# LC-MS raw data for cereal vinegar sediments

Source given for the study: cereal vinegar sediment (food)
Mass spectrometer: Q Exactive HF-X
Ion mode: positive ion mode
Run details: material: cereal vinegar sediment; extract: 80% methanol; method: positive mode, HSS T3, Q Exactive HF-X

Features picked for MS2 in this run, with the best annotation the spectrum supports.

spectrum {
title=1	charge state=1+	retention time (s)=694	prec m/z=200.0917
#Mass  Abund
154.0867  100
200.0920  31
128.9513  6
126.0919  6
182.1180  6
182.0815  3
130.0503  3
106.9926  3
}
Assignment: Ion formula C9H14NO4+; adduct and structure open. (p = 0.99).
Annotated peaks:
126.0919 C7H12NO+ (C2H2O3 lost)
154.0867 C8H12NO2+ (CH2O2 lost)
200.0920 C9H14NO4+ (precursor)

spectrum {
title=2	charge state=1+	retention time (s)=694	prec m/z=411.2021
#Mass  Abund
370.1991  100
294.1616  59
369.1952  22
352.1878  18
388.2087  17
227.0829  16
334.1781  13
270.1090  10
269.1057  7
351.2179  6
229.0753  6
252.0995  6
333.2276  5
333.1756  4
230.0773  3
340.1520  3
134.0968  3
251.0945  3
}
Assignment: No annotation.

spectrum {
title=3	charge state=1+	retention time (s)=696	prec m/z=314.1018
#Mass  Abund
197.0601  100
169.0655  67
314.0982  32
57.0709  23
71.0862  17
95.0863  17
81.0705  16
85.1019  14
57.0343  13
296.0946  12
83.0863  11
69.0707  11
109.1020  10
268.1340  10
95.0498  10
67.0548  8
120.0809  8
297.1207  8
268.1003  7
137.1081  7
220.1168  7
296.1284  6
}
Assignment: Ion formula C17H16NO5+; adduct and structure open. (p = 0.96).
Annotated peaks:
57.0343 C3H5O+
57.0709 C4H9+
67.0548 C5H7+
69.0707 C5H9+
81.0705 C6H9+
95.0498 C6H7O+
95.0863 C7H11+
120.0809 C8H10N+
169.0655 C12H9O+
197.0601 C13H9O2+

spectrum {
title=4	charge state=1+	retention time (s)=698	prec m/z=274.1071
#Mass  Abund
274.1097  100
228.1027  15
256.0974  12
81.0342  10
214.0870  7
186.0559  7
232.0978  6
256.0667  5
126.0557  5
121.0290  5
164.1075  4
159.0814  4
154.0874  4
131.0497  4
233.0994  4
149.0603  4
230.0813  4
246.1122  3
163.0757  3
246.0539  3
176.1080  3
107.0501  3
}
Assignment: C15H16NO4+; most likely C15H15NO4 as [M+H]+. No structure assigned. (p = 0.80).
Candidates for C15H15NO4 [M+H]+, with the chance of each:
2-[[2-(furan-2-yl)acetyl]amino]-3-phenylpropanoic acid, O=C(Cc1ccco1)NC(Cc1ccccc1)C(=O)O 19%
other 81%
Annotated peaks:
81.0342 C5H5O+
107.0501 C7H7O+
121.0290 C7H5O2+
126.0557 C6H8NO2+
131.0497 C9H7O+
149.0603 C9H9O2+
154.0874 C8H12NO2+
159.0814 C11H11O+
163.0757 C10H11O2+
176.1080 C11H14NO+ (C4H2O3 lost)
186.0559 C11H8NO2+ (C4H8O2 lost)
214.0870 C13H12NO2+ (C2H4O2 lost)
228.1027 C14H14NO2+ (CH2O2 lost)
230.0813 C13H12NO3+ (C2H4O lost)
232.0978 C13H14NO3+ (C2H2O lost)
256.0974 C15H14NO3+ (H2O lost)
274.1097 C15H16NO4+ (precursor)

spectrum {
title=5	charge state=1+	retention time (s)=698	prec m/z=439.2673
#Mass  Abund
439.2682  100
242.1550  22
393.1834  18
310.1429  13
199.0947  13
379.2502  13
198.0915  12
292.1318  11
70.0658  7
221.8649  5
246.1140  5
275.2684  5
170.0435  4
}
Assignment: Unknown.

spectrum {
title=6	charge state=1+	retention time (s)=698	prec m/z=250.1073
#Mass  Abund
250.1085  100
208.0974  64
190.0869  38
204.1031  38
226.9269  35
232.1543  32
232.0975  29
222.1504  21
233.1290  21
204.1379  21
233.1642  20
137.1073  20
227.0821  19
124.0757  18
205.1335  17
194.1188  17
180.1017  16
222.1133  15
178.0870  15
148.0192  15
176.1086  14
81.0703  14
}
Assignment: Ion formula C13H16NO4+; adduct and structure open. (p = 0.97).
Annotated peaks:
81.0703 C6H9+
124.0757 C7H10NO+
176.1086 C11H14NO+ (C2H2O3 lost)
178.0870 C10H12NO2+ (C3H4O2 lost)
190.0869 C11H12NO2+ (C2H4O2 lost)
194.1188 C11H16NO2+ (C2O2 lost)
204.1031 C12H14NO2+ (CH2O2 lost)
208.0974 C11H14NO3+ (C2H2O lost)
222.1133 C12H16NO3+ (CO lost)
232.0975 C13H14NO3+ (H2O lost)
250.1085 C13H16NO4+ (precursor)

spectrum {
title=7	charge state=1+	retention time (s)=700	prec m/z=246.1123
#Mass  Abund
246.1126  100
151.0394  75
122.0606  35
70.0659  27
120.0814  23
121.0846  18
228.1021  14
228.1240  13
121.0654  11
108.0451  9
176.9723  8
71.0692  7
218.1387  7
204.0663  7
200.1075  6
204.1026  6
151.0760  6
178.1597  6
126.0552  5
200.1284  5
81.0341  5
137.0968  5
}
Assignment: Ion formula C14H16NO3+; adduct and structure open. (p = 1.00).
Annotated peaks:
70.0659 C4H8N+
81.0341 C5H5O+
108.0451 C6H6NO+
120.0814 C8H10N+
121.0654 C8H9O+
122.0606 C7H8NO+
126.0552 C6H8NO2+
137.0968 C9H13O+
151.0394 C8H7O3+ (C6H9N lost)
151.0760 C9H11O2+ (C5H5NO lost)
200.1075 C13H14NO+ (CH2O2 lost)
204.0663 C11H10NO3+ (C3H6 lost)
204.1026 C12H14NO2+ (C2H2O lost)
228.1021 C14H14NO2+ (H2O lost)
246.1126 C14H16NO3+ (precursor)

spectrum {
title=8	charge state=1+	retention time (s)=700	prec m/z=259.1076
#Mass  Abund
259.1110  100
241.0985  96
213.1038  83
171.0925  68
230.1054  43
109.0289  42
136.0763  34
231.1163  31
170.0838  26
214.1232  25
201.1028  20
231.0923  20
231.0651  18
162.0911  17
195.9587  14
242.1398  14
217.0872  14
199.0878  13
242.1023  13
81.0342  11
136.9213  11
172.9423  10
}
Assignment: Ion formula C14H15N2O3+; adduct and structure open. (p = 0.99).
Annotated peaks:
81.0342 C5H5O+
109.0289 C6H5O2+
136.0763 C8H10NO+
162.0911 C10H12NO+ (C4H3NO2 lost)
170.0838 C11H10N2+•
171.0925 C11H11N2+ (C3H4O3 lost)
199.0878 C12H11N2O+ (C2H4O2 lost)
201.1028 C12H13N2O+ (C2H2O2 lost)
213.1038 C13H13N2O+ (CH2O2 lost)
217.0872 C13H13O3+ (CH2N2 lost)
230.1054 C13H14N2O2+•
241.0985 C14H13N2O2+ (H2O lost)
259.1110 C14H15N2O3+ (precursor)

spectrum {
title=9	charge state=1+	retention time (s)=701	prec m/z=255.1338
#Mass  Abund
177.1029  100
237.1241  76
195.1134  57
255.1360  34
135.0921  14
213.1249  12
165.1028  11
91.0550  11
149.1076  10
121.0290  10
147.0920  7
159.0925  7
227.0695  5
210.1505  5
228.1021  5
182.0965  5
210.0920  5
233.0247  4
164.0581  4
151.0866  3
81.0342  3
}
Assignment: C12H19N2O4+; most likely C12H18N2O4 as [M+H]+. No structure assigned. (p = 0.95).
Annotated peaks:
91.0550 C7H7+
121.0290 C7H5O2+
135.0921 C8H11N2+
147.0920 C9H11N2+
149.1076 C9H13N2+
159.0925 C10H11N2+ (C2H8O4 lost)
165.1028 C9H13N2O+ (C3H6O3 lost)
177.1029 C10H13N2O+ (C2H6O3 lost)
195.1134 C10H15N2O2+ (C2H4O2 lost)
213.1249 C10H17N2O3+ (C2H2O lost)
237.1241 C12H17N2O3+ (H2O lost)
255.1360 C12H19N2O4+ (precursor)

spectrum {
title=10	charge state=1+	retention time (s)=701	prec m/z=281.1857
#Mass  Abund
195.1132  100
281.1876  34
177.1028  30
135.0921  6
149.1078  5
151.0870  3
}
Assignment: Ion formula C15H25N2O3+; adduct and structure open. (p = 0.96).
Annotated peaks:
135.0921 C8H11N2+
149.1078 C9H13N2+
177.1028 C10H13N2O+
195.1132 C10H15N2O2+ (C5H10O lost)
281.1876 C15H25N2O3+ (precursor)

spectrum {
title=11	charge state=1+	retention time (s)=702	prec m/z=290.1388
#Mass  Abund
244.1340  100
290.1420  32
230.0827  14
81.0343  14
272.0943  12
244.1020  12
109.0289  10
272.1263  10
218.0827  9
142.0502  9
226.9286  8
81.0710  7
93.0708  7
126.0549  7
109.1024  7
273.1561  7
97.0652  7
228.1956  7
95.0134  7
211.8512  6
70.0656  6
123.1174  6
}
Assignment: Ion formula C16H20NO4+; adduct and structure open. (p = 0.98).
Annotated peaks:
70.0656 C4H8N+
81.0343 C5H5O+
81.0710 C6H9+
93.0708 C7H9+
95.0134 C5H3O2+
97.0652 C6H9O+
109.0289 C6H5O2+
109.1024 C8H13+
123.1174 C9H15+
126.0549 C6H8NO2+
142.0502 C6H8NO3+
218.0827 C12H12NO3+ (C4H8O lost)
230.0827 C13H12NO3+ (C3H8O lost)
244.1340 C15H18NO2+ (CH2O2 lost)
290.1420 C16H20NO4+ (precursor)

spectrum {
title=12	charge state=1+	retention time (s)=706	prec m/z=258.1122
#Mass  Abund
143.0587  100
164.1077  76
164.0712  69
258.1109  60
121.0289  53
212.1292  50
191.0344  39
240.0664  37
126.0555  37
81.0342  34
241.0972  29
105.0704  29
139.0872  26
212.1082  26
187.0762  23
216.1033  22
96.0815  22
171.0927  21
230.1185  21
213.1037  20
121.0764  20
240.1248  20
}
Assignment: Ion formula probably C15H16NO3+. (p = 0.90).
Annotated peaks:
81.0342 C5H5O+
96.0815 C6H10N+
105.0704 C8H9+
121.0289 C7H5O2+
126.0555 C6H8NO2+
164.0712 C9H10NO2+ (C6H6O lost)
187.0762 C12H11O2+ (C3H5NO lost)
212.1082 C14H14NO+ (CH2O2 lost)
216.1033 C13H14NO2+ (C2H2O lost)
230.1185 C14H16NO2+ (CO lost)
258.1109 C15H16NO3+ (precursor)

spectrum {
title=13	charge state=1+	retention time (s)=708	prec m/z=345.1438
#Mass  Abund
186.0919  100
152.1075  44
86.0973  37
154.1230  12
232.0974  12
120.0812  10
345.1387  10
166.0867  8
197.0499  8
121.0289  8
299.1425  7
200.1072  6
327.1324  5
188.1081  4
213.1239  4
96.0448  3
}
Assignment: Formula C18H20N2O5 ([M+H]+), rings plus double bonds: 10. No structure assigned.
Annotated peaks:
86.0973 C5H12N+
120.0812 C8H10N+
121.0289 C7H5O2+
152.1075 C9H14NO+
154.1230 C9H16NO+
166.0867 C9H12NO2+
186.0919 C12H12NO+
200.1072 C13H14NO+
232.0974 C13H14NO3+

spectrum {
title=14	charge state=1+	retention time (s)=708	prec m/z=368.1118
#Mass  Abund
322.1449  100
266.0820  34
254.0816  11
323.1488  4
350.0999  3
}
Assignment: No confident match or formula.

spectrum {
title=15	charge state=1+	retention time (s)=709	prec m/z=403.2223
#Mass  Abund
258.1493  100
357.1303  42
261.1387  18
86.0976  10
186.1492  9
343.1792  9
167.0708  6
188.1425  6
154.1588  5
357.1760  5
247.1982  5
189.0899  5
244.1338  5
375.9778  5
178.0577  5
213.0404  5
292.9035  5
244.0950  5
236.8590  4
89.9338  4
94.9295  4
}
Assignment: Unassigned.

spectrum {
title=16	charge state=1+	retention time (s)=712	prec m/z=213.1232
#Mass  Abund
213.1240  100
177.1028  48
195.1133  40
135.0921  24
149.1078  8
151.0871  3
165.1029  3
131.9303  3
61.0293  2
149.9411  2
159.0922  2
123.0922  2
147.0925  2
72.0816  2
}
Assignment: C10H17N2O3+; most likely C10H16N2O3 as [M+H]+. No structure assigned. Class: Diazines. (p = 0.99).
Candidates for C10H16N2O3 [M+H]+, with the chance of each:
Cc1cnc(C)c(CC(O)C(O)CO)n1 (in silico) 8%
4-(5,6-dimethylpyrazin-2-yl)butane-1,2,3-triol, Cc1ncc(CC(O)C(O)CO)nc1C 7%
Cc1cnc(CC(O)C(O)CO)c(C)n1 (in silico) 4%
other 81%
Annotated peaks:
135.0921 C8H11N2+ (C2H6O3 lost)
149.1078 C9H13N2+ (CH2O2 + H2O lost)
151.0871 C8H11N2O+ (C2H6O2 lost)
165.1029 C9H13N2O+ (CH4O2 lost)
177.1028 C10H13N2O+ (2 H2O lost)
195.1133 C10H15N2O2+ (H2O lost)
213.1240 C10H17N2O3+ (precursor)

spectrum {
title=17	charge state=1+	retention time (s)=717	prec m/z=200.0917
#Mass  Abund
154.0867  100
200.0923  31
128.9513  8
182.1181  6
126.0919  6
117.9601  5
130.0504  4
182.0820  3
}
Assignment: Ion formula C9H14NO4+; adduct and structure open. (p = 0.99).
Annotated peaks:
126.0919 C7H12NO+ (C2H2O3 lost)
154.0867 C8H12NO2+ (CH2O2 lost)
200.0923 C9H14NO4+ (precursor)

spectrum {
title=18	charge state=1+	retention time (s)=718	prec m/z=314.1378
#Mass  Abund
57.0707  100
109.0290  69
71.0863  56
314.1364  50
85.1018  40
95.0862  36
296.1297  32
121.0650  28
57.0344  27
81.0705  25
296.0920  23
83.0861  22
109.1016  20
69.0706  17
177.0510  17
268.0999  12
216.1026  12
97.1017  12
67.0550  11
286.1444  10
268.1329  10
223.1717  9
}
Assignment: Unassigned.

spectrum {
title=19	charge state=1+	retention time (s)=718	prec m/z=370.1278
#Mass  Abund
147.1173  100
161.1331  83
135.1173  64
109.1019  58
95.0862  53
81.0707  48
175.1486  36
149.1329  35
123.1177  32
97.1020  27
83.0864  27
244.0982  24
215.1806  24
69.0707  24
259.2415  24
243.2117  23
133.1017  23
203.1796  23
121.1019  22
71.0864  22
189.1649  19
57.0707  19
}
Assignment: Formula C20H19NO6 ([M+H]+), rings plus double bonds: 12. No structure assigned.
Annotated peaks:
57.0707 C4H9+
69.0707 C5H9+
71.0864 C5H11+
81.0707 C6H9+
83.0864 C6H11+
95.0862 C7H11+
97.1020 C7H13+
109.1019 C8H13+
121.1019 C9H13+
133.1017 C10H13+
135.1173 C10H15+
147.1173 C11H15+
244.0982 C14H14NO3+

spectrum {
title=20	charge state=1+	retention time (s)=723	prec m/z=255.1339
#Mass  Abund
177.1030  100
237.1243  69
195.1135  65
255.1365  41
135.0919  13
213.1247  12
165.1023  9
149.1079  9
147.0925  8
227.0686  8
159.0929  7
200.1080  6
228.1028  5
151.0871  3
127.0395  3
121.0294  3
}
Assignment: C12H19N2O4+; most likely C12H18N2O4 as [M+H]+. No structure assigned. (p = 0.96).
Annotated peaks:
135.0919 C8H11N2+
147.0925 C9H11N2+
149.1079 C9H13N2+
159.0929 C10H11N2+ (C2H8O4 lost)
165.1023 C9H13N2O+ (C3H6O3 lost)
177.1030 C10H13N2O+ (C2H6O3 lost)
195.1135 C10H15N2O2+ (C2H4O2 lost)
213.1247 C10H17N2O3+ (C2H2O lost)
237.1243 C12H17N2O3+ (H2O lost)
255.1365 C12H19N2O4+ (precursor)
